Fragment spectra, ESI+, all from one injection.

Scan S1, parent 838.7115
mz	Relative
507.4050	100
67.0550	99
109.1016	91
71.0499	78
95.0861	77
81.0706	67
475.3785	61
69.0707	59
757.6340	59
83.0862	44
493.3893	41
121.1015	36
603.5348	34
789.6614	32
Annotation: The ion is C50H96NO8+. Likely class: Glycerolipids. Estimated probability 0.92. RT 11.5 min.
Fragment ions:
  789.6614 = C49H89O7+ (CH7NO lost)
  757.6340 = C48H85O6+ (C2H11NO2 lost)
  603.5348 = C39H71O4+
  507.4050 = C31H55O5+
  493.3893 = C30H53O5+
  121.1015 = C9H13+
  109.1016 = C8H13+
  95.0861 = C7H11+
  83.0862 = C6H11+
  81.0706 = C6H9+
  71.0499 = C4H7O+
  69.0707 = C5H9+
  67.0550 = C5H7+

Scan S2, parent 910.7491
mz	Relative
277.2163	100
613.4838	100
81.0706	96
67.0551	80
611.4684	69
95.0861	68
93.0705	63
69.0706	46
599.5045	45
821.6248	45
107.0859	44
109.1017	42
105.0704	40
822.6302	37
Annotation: The ion is C57H100NO7+. Likely class: Glycerolipids. Estimated probability 0.96. RT 11.6 min.
Fragment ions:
  613.4838 = C39H65O5+
  611.4684 = C39H63O5+
  599.5045 = C39H67O4+
  277.2163 = C18H29O2+
  109.1017 = C8H13+
  107.0859 = C8H11+
  105.0704 = C8H9+
  95.0861 = C7H11+
  93.0705 = C7H9+
  81.0706 = C6H9+
  69.0706 = C5H9+
  67.0551 = C5H7+

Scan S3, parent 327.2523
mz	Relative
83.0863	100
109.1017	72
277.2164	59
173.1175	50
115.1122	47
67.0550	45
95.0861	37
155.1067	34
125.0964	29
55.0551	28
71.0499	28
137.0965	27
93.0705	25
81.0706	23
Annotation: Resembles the [M+H-H2O]+ spectrum of FA 18:1;O methyl ester (m/z 295.2632); the precursor differs by +O2. That gives C19H35O4+. The link is tentative. RT 11.6 min.
Fragment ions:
  277.2164 = C18H29O2+ (CH6O2 lost)
  155.1067 = C9H15O2+ (C10H20O2 lost)
  137.0965 = C9H13O+ (C10H22O3 lost)
  125.0964 = C8H13O+
  109.1017 = C8H13+
  95.0861 = C7H11+
  93.0705 = C7H9+
  83.0863 = C6H11+
  81.0706 = C6H9+
  67.0550 = C5H7+
  55.0551 = C4H7+

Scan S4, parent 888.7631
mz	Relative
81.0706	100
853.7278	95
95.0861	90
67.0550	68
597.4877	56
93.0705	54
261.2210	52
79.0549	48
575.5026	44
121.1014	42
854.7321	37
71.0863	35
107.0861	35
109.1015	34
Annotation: The ion is C55H102NO7+. Estimated probability 0.97. RT 11.7 min.
Fragment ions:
  853.7278 = C55H97O6+ (H2O + NH3 lost)
  575.5026 = C37H67O4+
  261.2210 = C18H29O+
  121.1014 = C9H13+
  109.1015 = C8H13+
  107.0861 = C8H11+
  95.0861 = C7H11+
  93.0705 = C7H9+
  81.0706 = C6H9+
  79.0549 = C6H7+
  71.0863 = C5H11+
  67.0550 = C5H7+

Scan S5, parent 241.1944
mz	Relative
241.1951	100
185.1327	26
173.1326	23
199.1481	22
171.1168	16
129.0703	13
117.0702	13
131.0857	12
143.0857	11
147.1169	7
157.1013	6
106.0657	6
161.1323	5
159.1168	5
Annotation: The ion is C18H25+. Estimated probability 0.99. RT 11.8 min.
Fragment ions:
  241.1951 = C18H25+ (precursor)
  199.1481 = C15H19+ (C3H6 lost)
  185.1327 = C14H17+ (C4H8 lost)
  173.1326 = C13H17+ (C5H8 lost)
  171.1168 = C13H15+ (C5H10 lost)
  161.1323 = C12H17+ (C6H8 lost)
  159.1168 = C12H15+ (C6H10 lost)
  157.1013 = C12H13+ (C6H12 lost)
  147.1169 = C11H15+ (C7H10 lost)
  143.0857 = C11H11+ (C7H14 lost)
  131.0857 = C10H11+ (C8H14 lost)
  129.0703 = C10H9+ (C8H16 lost)
  117.0702 = C9H9+ (C9H16 lost)

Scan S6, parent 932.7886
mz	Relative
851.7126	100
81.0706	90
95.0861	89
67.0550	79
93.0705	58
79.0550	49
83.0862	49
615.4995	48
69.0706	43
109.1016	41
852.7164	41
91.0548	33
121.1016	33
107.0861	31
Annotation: The ion is C57H106NO8+. Likely class: Glycerolipids. Estimated probability 0.96. RT 11.8 min.
Fragment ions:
  851.7126 = C55H95O6+ (C2H11NO2 lost)
  615.4995 = C39H67O5+
  121.1016 = C9H13+
  109.1016 = C8H13+
  107.0861 = C8H11+
  95.0861 = C7H11+
  93.0705 = C7H9+
  91.0548 = C7H7+
  83.0862 = C6H11+
  81.0706 = C6H9+
  79.0550 = C6H7+
  69.0706 = C5H9+
  67.0550 = C5H7+

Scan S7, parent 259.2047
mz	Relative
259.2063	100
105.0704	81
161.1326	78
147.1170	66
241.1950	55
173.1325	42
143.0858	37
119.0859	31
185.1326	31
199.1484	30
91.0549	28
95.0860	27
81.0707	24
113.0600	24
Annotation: The ion is C18H27O+. Likely class: Fatty Acyls. Estimated probability 1.00. RT 11.8 min.
Fragment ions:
  259.2063 = C18H27O+ (precursor)
  241.1950 = C18H25+ (H2O lost)
  199.1484 = C15H19+ (C3H8O lost)
  185.1326 = C14H17+ (C4H10O lost)
  173.1325 = C13H17+ (C5H10O lost)
  161.1326 = C12H17+ (C6H10O lost)
  147.1170 = C11H15+ (C7H12O lost)
  143.0858 = C11H11+ (C7H16O lost)
  119.0859 = C9H11+ (C9H16O lost)
  105.0704 = C8H9+ (C10H18O lost)
  95.0860 = C7H11+ (C11H16O lost)
  91.0549 = C7H7+ (C11H20O lost)
  81.0707 = C6H9+ (C12H18O lost)

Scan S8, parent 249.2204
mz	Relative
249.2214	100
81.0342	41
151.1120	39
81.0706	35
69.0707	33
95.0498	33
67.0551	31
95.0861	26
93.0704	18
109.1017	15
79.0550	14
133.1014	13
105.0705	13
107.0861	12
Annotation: The ion is C17H29O+. Estimated probability 1.00. RT 11.8 min.
Fragment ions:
  249.2214 = C17H29O+ (precursor)
  151.1120 = C10H15O+ (C7H14 lost)
  133.1014 = C10H13+ (C7H16O lost)
  109.1017 = C8H13+ (C9H16O lost)
  107.0861 = C8H11+ (C9H18O lost)
  105.0705 = C8H9+ (C9H20O lost)
  95.0861 = C7H11+ (C10H18O lost)
  95.0498 = C6H7O+ (C11H22 lost)
  93.0704 = C7H9+ (C10H20O lost)
  81.0706 = C6H9+ (C11H20O lost)
  81.0342 = C5H5O+ (C12H24 lost)
  79.0550 = C6H7+ (C11H22O lost)
  69.0707 = C5H9+ (C12H20O lost)
  67.0551 = C5H7+ (C12H22O lost)

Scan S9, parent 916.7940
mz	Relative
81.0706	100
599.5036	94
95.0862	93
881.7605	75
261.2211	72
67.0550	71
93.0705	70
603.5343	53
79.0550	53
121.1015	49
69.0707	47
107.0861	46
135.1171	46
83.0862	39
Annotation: Tentative composition C57H106NO7+. RT 11.9 min.
Fragment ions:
  881.7605 = C57H101O6+ (H2O + NH3 lost)
  603.5343 = C39H71O4+
  599.5036 = C39H67O4+
  261.2211 = C18H29O+
  135.1171 = C10H15+
  121.1015 = C9H13+
  107.0861 = C8H11+
  95.0862 = C7H11+
  93.0705 = C7H9+
  83.0862 = C6H11+
  81.0706 = C6H9+
  79.0550 = C6H7+
  69.0707 = C5H9+
  67.0550 = C5H7+

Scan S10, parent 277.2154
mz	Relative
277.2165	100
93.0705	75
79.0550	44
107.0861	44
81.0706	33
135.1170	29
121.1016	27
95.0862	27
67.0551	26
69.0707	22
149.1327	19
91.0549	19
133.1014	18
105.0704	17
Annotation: The ion is C18H29O2+. Estimated probability 1.00. RT 12.0 min.
Fragment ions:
  277.2165 = C18H29O2+ (precursor)
  149.1327 = C11H17+ (C7H12O2 lost)
  135.1170 = C10H15+ (C8H14O2 lost)
  133.1014 = C10H13+ (C8H16O2 lost)
  121.1016 = C9H13+ (C9H16O2 lost)
  107.0861 = C8H11+ (C10H18O2 lost)
  105.0704 = C8H9+ (C10H20O2 lost)
  95.0862 = C7H11+ (C11H18O2 lost)
  93.0705 = C7H9+ (C11H20O2 lost)
  91.0549 = C7H7+ (C11H22O2 lost)
  81.0706 = C6H9+ (C12H20O2 lost)
  79.0550 = C6H7+ (C12H22O2 lost)
  69.0707 = C5H9+
  67.0551 = C5H7+

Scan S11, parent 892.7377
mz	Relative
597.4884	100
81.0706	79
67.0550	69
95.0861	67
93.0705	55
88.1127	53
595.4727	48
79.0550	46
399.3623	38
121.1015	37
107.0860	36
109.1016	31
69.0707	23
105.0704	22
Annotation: The ion is C57H98NO6+. Likely class: Glycerolipids. Estimated probability 0.97. RT 12.1 min.
Fragment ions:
  597.4884 = C39H65O4+
  595.4727 = C39H63O4+
  399.3623 = C28H47O+
  121.1015 = C9H13+
  109.1016 = C8H13+
  107.0860 = C8H11+
  105.0704 = C8H9+
  95.0861 = C7H11+
  93.0705 = C7H9+
  81.0706 = C6H9+
  79.0550 = C6H7+
  69.0707 = C5H9+
  67.0550 = C5H7+

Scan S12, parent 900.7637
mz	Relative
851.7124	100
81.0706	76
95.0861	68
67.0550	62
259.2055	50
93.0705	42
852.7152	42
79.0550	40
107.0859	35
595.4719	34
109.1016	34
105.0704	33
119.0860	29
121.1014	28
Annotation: The ion is C56H102NO7+. Estimated probability 0.92. RT 12.1 min.
Fragment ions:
  851.7124 = C55H95O6+ (CH7NO lost)
  259.2055 = C18H27O+
  121.1014 = C9H13+
  119.0860 = C9H11+
  109.1016 = C8H13+
  107.0859 = C8H11+
  105.0704 = C8H9+
  95.0861 = C7H11+
  93.0705 = C7H9+
  81.0706 = C6H9+
  79.0550 = C6H7+
  67.0550 = C5H7+

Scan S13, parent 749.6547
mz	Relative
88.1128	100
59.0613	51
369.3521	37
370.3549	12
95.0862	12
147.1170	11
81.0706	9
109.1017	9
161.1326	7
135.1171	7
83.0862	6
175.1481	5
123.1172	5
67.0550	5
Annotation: The ion is C49H85N2O3+. Another ion of the same compound would help confirm this. Estimated probability 0.90. RT 12.1 min.
Fragment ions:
  369.3521 = C27H45+
  175.1481 = C13H19+
  161.1326 = C12H17+
  147.1170 = C11H15+
  135.1171 = C10H15+
  123.1172 = C9H15+
  109.1017 = C8H13+
  95.0862 = C7H11+
  88.1128 = C5H14N+
  83.0862 = C6H11+
  81.0706 = C6H9+
  67.0550 = C5H7+
  59.0613 = C2H7N2+

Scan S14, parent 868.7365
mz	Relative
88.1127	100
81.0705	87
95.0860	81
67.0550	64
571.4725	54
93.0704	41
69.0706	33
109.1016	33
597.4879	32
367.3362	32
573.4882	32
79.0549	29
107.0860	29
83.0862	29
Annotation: The ion is C55H98NO6+. Likely class: Glycerolipids. Estimated probability 0.99. RT 12.3 min.
Fragment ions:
  597.4879 = C39H65O4+
  573.4882 = C37H65O4+
  571.4725 = C37H63O4+
  367.3362 = C27H43+
  109.1016 = C8H13+
  107.0860 = C8H11+
  95.0860 = C7H11+
  93.0704 = C7H9+
  83.0862 = C6H11+
  81.0705 = C6H9+
  79.0549 = C6H7+
  69.0706 = C5H9+
  67.0550 = C5H7+

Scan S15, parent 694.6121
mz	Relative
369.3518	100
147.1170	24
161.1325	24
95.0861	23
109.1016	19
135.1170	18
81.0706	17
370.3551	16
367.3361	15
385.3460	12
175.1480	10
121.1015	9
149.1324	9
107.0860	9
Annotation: Ion C46H80NO3+, likely [M+NH4]+ of C46H76O3; structure open. Likely class: Steroids and steroid derivatives. Estimated probability 0.99. RT 12.3 min.
Fragment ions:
  385.3460 = C27H45O+
  369.3518 = C27H45+
  367.3361 = C27H43+
  175.1480 = C13H19+
  161.1325 = C12H17+
  149.1324 = C11H17+
  147.1170 = C11H15+
  135.1170 = C10H15+
  121.1015 = C9H13+
  109.1016 = C8H13+
  107.0860 = C8H11+
  95.0861 = C7H11+
  81.0706 = C6H9+

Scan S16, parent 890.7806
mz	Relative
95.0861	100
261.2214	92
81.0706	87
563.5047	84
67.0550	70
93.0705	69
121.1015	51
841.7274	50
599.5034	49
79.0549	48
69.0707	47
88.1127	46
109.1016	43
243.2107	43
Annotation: The ion is C55H104NO7+. Estimated probability 0.93. RT 12.3 min.
Fragment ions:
  841.7274 = C54H97O6+ (CH7NO lost)
  563.5047 = C36H67O4+
  261.2214 = C18H29O+
  243.2107 = C18H27+
  121.1015 = C9H13+
  109.1016 = C8H13+
  95.0861 = C7H11+
  93.0705 = C7H9+
  81.0706 = C6H9+
  79.0549 = C6H7+
  69.0707 = C5H9+
  67.0550 = C5H7+

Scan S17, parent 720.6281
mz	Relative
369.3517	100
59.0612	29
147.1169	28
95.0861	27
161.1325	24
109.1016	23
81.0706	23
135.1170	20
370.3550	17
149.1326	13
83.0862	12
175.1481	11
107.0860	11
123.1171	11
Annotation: Ion C48H82NO3+, likely [M+NH4]+ of C48H78O3; structure open. Likely class: Steroids and steroid derivatives. Estimated probability 0.97. RT 12.4 min.
Fragment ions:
  369.3517 = C27H45+
  175.1481 = C13H19+
  161.1325 = C12H17+
  149.1326 = C11H17+
  147.1169 = C11H15+
  135.1170 = C10H15+
  123.1171 = C9H15+
  109.1016 = C8H13+
  107.0860 = C8H11+
  95.0861 = C7H11+
  83.0862 = C6H11+
  81.0706 = C6H9+

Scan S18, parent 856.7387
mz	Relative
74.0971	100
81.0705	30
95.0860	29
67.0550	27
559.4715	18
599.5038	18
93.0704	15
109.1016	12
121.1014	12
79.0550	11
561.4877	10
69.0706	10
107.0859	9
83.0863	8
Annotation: The ion is C54H98NO6+. Likely class: Glycerolipids. Estimated probability 0.97. RT 12.4 min.
Fragment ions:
  599.5038 = C39H67O4+
  561.4877 = C36H65O4+
  559.4715 = C36H63O4+
  121.1014 = C9H13+
  109.1016 = C8H13+
  107.0859 = C8H11+
  95.0860 = C7H11+
  93.0704 = C7H9+
  83.0863 = C6H11+
  81.0705 = C6H9+
  79.0550 = C6H7+
  69.0706 = C5H9+
  67.0550 = C5H7+

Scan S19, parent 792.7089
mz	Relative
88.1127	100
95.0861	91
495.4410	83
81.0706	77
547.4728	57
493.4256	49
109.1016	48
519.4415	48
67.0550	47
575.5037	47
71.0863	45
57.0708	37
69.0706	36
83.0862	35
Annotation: The ion is C49H94NO6+. Likely class: Glycerolipids. Estimated probability 0.99. RT 12.4 min.
Fragment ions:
  575.5037 = C37H67O4+
  547.4728 = C35H63O4+
  519.4415 = C33H59O4+
  495.4410 = C31H59O4+
  493.4256 = C31H57O4+
  109.1016 = C8H13+
  95.0861 = C7H11+
  83.0862 = C6H11+
  81.0706 = C6H9+
  71.0863 = C5H11+
  69.0706 = C5H9+
  67.0550 = C5H7+
  57.0708 = C4H9+

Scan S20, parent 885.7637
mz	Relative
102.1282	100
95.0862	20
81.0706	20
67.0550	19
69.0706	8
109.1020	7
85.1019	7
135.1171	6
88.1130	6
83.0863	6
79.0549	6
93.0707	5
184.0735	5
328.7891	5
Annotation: The ion is C55H101N2O6+. Another ion of the same compound would help confirm this. Estimated probability 0.90. RT 12.5 min.
Fragment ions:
  135.1171 = C10H15+
  109.1020 = C8H13+
  102.1282 = C6H16N+
  95.0862 = C7H11+
  93.0707 = C7H9+
  88.1130 = C5H14N+
  85.1019 = C6H13+
  83.0863 = C6H11+
  81.0706 = C6H9+
  79.0549 = C6H7+
  69.0706 = C5H9+
  67.0550 = C5H7+

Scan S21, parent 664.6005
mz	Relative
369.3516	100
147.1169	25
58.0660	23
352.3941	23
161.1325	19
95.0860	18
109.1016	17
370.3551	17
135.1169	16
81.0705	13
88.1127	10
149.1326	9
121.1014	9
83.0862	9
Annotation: The ion is C45H78NO2+. Likely class: Steroids and steroid derivatives. Estimated probability 0.98. RT 12.6 min.
Fragment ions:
  369.3516 = C27H45+
  352.3941 = C24H50N+
  161.1325 = C12H17+
  149.1326 = C11H17+
  147.1169 = C11H15+
  135.1169 = C10H15+
  121.1014 = C9H13+
  109.1016 = C8H13+
  95.0860 = C7H11+
  83.0862 = C6H11+
  81.0705 = C6H9+

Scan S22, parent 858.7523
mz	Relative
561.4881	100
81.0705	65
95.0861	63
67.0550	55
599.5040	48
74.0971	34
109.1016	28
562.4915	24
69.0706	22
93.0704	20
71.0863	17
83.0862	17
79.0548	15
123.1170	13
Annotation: The ion is C54H100NO6+. Likely class: Glycerolipids. Estimated probability 1.00. RT 12.6 min.
Fragment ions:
  599.5040 = C39H67O4+
  561.4881 = C36H65O4+
  123.1170 = C9H15+
  109.1016 = C8H13+
  95.0861 = C7H11+
  93.0704 = C7H9+
  83.0862 = C6H11+
  81.0705 = C6H9+
  79.0548 = C6H7+
  71.0863 = C5H11+
  69.0706 = C5H9+
  67.0550 = C5H7+

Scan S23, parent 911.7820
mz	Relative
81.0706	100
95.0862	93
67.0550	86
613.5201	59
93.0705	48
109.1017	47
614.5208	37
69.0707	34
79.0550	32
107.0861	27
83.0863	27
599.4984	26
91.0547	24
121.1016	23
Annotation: The ion is C57H103N2O6+. Another ion of the same compound would help confirm this. Estimated probability 0.96. RT 12.7 min.
Fragment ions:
  599.4984 = C34H67N2O6+
  121.1016 = C9H13+
  109.1017 = C8H13+
  107.0861 = C8H11+
  95.0862 = C7H11+
  93.0705 = C7H9+
  91.0547 = C7H7+
  83.0863 = C6H11+
  81.0706 = C6H9+
  79.0550 = C6H7+
  69.0707 = C5H9+
  67.0550 = C5H7+

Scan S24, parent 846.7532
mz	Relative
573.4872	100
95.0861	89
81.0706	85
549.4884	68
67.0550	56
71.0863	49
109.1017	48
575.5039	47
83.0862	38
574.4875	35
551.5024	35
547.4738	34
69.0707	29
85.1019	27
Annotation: The ion is C53H100NO6+. Likely class: Glycerolipids. Estimated probability 1.00. RT 12.8 min.
Fragment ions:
  575.5039 = C37H67O4+
  574.4875 = C36H64NO4+
  573.4872 = C37H65O4+
  551.5024 = C35H67O4+
  549.4884 = C35H65O4+
  547.4738 = C35H63O4+
  109.1017 = C8H13+
  95.0861 = C7H11+
  85.1019 = C6H13+
  83.0862 = C6H11+
  81.0706 = C6H9+
  71.0863 = C5H11+
  69.0707 = C5H9+
  67.0550 = C5H7+

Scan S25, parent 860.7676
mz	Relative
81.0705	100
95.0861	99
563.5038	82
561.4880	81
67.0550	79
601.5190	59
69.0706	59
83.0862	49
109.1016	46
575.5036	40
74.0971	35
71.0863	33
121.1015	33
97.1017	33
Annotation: The ion is C54H102NO6+. Likely class: Glycerolipids. Estimated probability 1.00. RT 12.8 min.
Fragment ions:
  601.5190 = C39H69O4+
  575.5036 = C37H67O4+
  563.5038 = C36H67O4+
  561.4880 = C36H65O4+
  121.1015 = C9H13+
  109.1016 = C8H13+
  97.1017 = C7H13+
  95.0861 = C7H11+
  83.0862 = C6H11+
  81.0705 = C6H9+
  71.0863 = C5H11+
  69.0706 = C5H9+
  67.0550 = C5H7+

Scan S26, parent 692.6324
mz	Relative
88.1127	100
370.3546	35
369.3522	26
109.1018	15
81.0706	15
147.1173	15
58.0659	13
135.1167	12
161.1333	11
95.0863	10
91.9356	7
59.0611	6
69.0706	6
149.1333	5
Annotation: The ion is C47H82NO2+. Likely class: Steroids and steroid derivatives. Estimated probability 0.95. RT 12.9 min.
Fragment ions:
  369.3522 = C27H45+
  161.1333 = C12H17+
  149.1333 = C11H17+
  147.1173 = C11H15+
  135.1167 = C10H15+
  109.1018 = C8H13+
  95.0863 = C7H11+
  81.0706 = C6H9+
  69.0706 = C5H9+

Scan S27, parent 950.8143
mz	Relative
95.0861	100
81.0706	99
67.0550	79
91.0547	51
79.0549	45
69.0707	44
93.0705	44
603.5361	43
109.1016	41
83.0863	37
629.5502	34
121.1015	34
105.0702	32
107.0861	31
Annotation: Lipid: TG 58:7 (C61H104O6, [M+NH4]+). RT 13.0 min.
Fragment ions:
  629.5502 = C41H73O4+
  603.5361 = C39H71O4+
  121.1015 = C9H13+
  109.1016 = C8H13+
  107.0861 = C8H11+
  105.0702 = C8H9+
  95.0861 = C7H11+
  93.0705 = C7H9+
  91.0547 = C7H7+
  83.0863 = C6H11+
  81.0706 = C6H9+
  79.0549 = C6H7+
  69.0707 = C5H9+
  67.0550 = C5H7+

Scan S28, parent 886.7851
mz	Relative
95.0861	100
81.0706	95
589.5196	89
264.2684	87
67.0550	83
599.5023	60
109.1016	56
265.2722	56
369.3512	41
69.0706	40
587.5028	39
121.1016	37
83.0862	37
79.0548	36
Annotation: The ion is C56H104NO6+. Likely class: Glycerolipids. Estimated probability 1.00. RT 13.0 min.
Fragment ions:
  599.5023 = C39H67O4+
  589.5196 = C38H69O4+
  587.5028 = C38H67O4+
  369.3512 = C27H45+
  264.2684 = C18H34N+
  121.1016 = C9H13+
  109.1016 = C8H13+
  95.0861 = C7H11+
  83.0862 = C6H11+
  81.0706 = C6H9+
  79.0548 = C6H7+
  69.0706 = C5H9+
  67.0550 = C5H7+

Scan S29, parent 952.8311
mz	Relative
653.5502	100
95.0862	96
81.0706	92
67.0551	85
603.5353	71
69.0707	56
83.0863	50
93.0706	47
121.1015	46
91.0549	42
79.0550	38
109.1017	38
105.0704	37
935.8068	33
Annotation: Lipid: TG 58:6 (C61H106O6, [M+NH4]+). Only the total of carbons and double bonds is known. RT 13.1 min.
Fragment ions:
  935.8068 = C61H107O6+ (NH3 lost)
  653.5502 = C43H73O4+
  603.5353 = C39H71O4+
  121.1015 = C9H13+
  109.1017 = C8H13+
  105.0704 = C8H9+
  95.0862 = C7H11+
  93.0706 = C7H9+
  91.0549 = C7H7+
  83.0863 = C6H11+
  81.0706 = C6H9+
  79.0550 = C6H7+
  69.0707 = C5H9+
  67.0551 = C5H7+

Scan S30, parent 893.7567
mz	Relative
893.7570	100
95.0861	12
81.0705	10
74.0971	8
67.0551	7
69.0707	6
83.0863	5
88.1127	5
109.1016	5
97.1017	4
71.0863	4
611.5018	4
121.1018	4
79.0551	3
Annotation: Tentative composition C56H102NaO6+. RT 13.1 min.
Fragment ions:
  893.7570 = C56H102NaO6+ (precursor)
  121.1018 = C9H13+
  109.1016 = C8H13+
  97.1017 = C7H13+
  95.0861 = C7H11+
  83.0863 = C6H11+
  81.0705 = C6H9+
  79.0551 = C6H7+
  71.0863 = C5H11+
  69.0707 = C5H9+
  67.0551 = C5H7+

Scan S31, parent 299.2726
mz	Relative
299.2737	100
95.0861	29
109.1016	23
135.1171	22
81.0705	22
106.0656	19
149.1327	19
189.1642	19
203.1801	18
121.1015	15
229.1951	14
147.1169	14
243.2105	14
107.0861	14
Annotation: The ion is C22H35+. Estimated probability 0.98. RT 13.2 min.
Fragment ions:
  299.2737 = C22H35+ (precursor)
  243.2105 = C18H27+ (C4H8 lost)
  229.1951 = C17H25+ (C5H10 lost)
  203.1801 = C15H23+ (C7H12 lost)
  189.1642 = C14H21+ (C8H14 lost)
  149.1327 = C11H17+ (C11H18 lost)
  147.1169 = C11H15+ (C11H20 lost)
  135.1171 = C10H15+ (C12H20 lost)
  121.1015 = C9H13+ (C13H22 lost)
  109.1016 = C8H13+ (C14H22 lost)
  107.0861 = C8H11+ (C14H24 lost)
  95.0861 = C7H11+
  81.0705 = C6H9+

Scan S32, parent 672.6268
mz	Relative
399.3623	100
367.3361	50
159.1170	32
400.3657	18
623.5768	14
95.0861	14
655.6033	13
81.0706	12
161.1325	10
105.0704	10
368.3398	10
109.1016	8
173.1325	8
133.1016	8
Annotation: Ion C44H82NO3+, likely [M+NH4]+ of C44H78O3; structure open. Likely class: Steroids and steroid derivatives. Estimated probability 0.99. RT 13.3 min.
Chance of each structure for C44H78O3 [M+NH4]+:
  CCCCCCCCCCCCCCCC(=O)OC1CCC2(C)C(=CC(OC)C3C2CCC2(C)C(C(C)CCCC(C)C)CCC32)C1 (in silico): 11%
  CCCCCCCCCCCCCCCC(=O)OC1C=C2C(OC)CC3C(CCC4(C)C(C(C)CCCC(C)C)CCC34)C2(C)CC1 (in silico): 3%
  other: 86%
Fragment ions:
  655.6033 = C44H79O3+ (NH3 lost)
  623.5768 = C43H75O2+ (CH7NO lost)
  399.3623 = C28H47O+
  367.3361 = C27H43+
  173.1325 = C13H17+
  161.1325 = C12H17+
  159.1170 = C12H15+
  133.1016 = C10H13+
  109.1016 = C8H13+
  105.0704 = C8H9+
  95.0861 = C7H11+
  81.0706 = C6H9+

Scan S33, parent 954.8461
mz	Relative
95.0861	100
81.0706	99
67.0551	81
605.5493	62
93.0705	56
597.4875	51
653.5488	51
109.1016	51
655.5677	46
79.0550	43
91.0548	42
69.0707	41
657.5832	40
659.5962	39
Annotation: The ion is C61H112NO6+. Likely class: Glycerolipids. Estimated probability 0.99. RT 13.4 min.
Fragment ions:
  659.5962 = C43H79O4+
  657.5832 = C43H77O4+
  655.5677 = C43H75O4+
  653.5488 = C43H73O4+
  605.5493 = C39H73O4+
  597.4875 = C39H65O4+
  109.1016 = C8H13+
  95.0861 = C7H11+
  93.0705 = C7H9+
  91.0548 = C7H7+
  81.0706 = C6H9+
  79.0550 = C6H7+
  69.0707 = C5H9+
  67.0551 = C5H7+

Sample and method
Sample origin: Homo sapiens
Preparation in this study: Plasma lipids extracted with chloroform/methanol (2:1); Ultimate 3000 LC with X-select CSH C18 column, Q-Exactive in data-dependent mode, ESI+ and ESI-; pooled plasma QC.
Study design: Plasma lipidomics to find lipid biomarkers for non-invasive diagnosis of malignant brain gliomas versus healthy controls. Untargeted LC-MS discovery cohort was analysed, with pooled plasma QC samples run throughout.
Material: plasma
Extract: chloroform/methanol (2:1)
Dataset: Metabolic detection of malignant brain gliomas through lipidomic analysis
